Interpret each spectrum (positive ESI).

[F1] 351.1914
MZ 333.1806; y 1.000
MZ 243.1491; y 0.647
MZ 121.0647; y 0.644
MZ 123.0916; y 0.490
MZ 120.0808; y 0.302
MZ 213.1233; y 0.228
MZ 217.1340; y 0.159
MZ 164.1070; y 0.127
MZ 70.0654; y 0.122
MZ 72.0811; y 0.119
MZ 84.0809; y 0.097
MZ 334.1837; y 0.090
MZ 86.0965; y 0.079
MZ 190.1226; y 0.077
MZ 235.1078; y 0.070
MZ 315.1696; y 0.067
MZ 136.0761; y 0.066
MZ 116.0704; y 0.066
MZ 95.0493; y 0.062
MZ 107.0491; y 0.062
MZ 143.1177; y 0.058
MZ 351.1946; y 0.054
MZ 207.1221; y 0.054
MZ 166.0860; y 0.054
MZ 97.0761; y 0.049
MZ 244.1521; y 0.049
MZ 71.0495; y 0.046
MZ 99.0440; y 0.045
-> C18H27N2O5+; most likely C18H26N2O5 as [M+H]+. No structure assigned. (p = 0.72). Retention 0.8 min.
Peaks: 70.0654 C4H8N+; 71.0495 C4H7O+; 72.0811 C4H10N+; 84.0809 C5H10N+; 86.0965 C5H12N+; 95.0493 C6H7O+; 97.0761 C5H9N2+; 99.0440 C5H7O2+; 107.0491 C7H7O+; 116.0704 C5H10NO2+; 120.0808 C8H10N+; 121.0647 C8H9O+; 123.0916 C7H11N2+; 136.0761 C8H10NO+; 143.1177 C7H15N2O+; 164.1070 C10H14NO+ loss of C8H13NO4; 166.0860 C9H12NO2+ loss of C9H15NO3; 190.1226 C12H16NO+ loss of C6H11NO4; 207.1221 C9H19O5+ loss of C9H8N2; 213.1233 C10H17N2O3+ loss of C8H10O2; 217.1340 C13H17N2O+ loss of C5H10O4; 235.1078 C12H15N2O3+ loss of C6H12O2; 243.1491 C15H19N2O+ loss of C3H8O4; 315.1696 C18H23N2O3+ loss of 2 H2O; 333.1806 C18H25N2O4+ loss of H2O; 351.1946 C18H27N2O5+ (precursor)

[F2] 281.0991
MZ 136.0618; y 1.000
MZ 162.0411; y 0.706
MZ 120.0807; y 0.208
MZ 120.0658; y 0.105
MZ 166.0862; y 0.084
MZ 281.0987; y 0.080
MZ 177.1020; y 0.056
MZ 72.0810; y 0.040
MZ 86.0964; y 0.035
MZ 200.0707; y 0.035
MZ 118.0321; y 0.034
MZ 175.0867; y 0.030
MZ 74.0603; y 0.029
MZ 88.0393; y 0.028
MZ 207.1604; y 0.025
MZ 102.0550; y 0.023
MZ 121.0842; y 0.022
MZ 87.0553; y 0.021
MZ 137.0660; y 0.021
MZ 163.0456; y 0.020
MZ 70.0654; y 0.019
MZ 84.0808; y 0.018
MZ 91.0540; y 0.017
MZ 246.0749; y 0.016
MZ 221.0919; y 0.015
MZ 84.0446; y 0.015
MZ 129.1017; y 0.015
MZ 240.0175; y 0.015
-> C10H13N6O4+; most likely C10H12N6O4 as [M+H]+. No structure assigned. (p = 0.99). Retention 0.9 min.
Possible structures for C10H12N6O4 [M+H]+ (probability): 3-hydroxy-2-(7H-purin-6-ylcarbamoylamino)butanoic acid, CC(O)C(NC(=O)Nc1ncnc2nc[nH]c12)C(=O)O: 47%; something else: 53%
Peaks: 120.0658 C4H10NO3+ loss of C6H3N5O; 136.0618 C5H6N5+ loss of C5H7NO4; 162.0411 C6H4N5O+ loss of C4H9NO3; 281.0987 C10H13N6O4+ (precursor)

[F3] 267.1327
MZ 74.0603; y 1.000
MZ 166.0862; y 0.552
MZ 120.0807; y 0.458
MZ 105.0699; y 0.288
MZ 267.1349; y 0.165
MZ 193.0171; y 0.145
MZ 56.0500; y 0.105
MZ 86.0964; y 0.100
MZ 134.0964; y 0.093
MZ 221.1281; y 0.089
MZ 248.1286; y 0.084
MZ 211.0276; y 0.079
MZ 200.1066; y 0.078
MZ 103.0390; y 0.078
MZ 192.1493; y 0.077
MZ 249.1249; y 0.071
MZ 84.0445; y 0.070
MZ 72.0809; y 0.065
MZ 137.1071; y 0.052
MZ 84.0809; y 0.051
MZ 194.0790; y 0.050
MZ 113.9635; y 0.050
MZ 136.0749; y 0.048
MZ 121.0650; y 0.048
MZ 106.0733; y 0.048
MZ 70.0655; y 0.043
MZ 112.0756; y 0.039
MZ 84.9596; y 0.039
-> [M+H]+ of C13H18N2O4. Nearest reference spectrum H-Thr-Phe-OH, CC(O)C(N)C(=O)NC(Cc1ccccc1)C(=O)O; the fit is partial, so an isomer is as likely. Class: Organic acids and derivatives / Carboxylic acids and derivatives. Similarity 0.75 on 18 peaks. Retention 0.9 min.
Peaks: 56.0500 C3H6N+; 70.0655 C4H8N+ loss of C9H11NO4; 72.0809 C4H10N+ loss of C9H9NO4; 74.0603 C3H8NO+ loss of C10H11NO3; 84.0445 C4H6NO+ loss of C9H13NO3; 84.0809 C5H10N+ loss of C8H9NO4; 86.0964 C5H12N+ loss of C8H7NO4; 120.0807 C8H10N+ loss of C5H9NO4; 134.0964 C9H12N+ loss of C4H7NO4; 136.0749 C8H10NO+ loss of C5H9NO3; 166.0862 C9H12NO2+ loss of C4H7NO2; 221.1281 C12H17N2O2+ loss of CH2O2; 267.1349 C13H19N2O4+ (precursor)

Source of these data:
Organism or sample type: Homo sapiens
MS platform: Q Exactive
Study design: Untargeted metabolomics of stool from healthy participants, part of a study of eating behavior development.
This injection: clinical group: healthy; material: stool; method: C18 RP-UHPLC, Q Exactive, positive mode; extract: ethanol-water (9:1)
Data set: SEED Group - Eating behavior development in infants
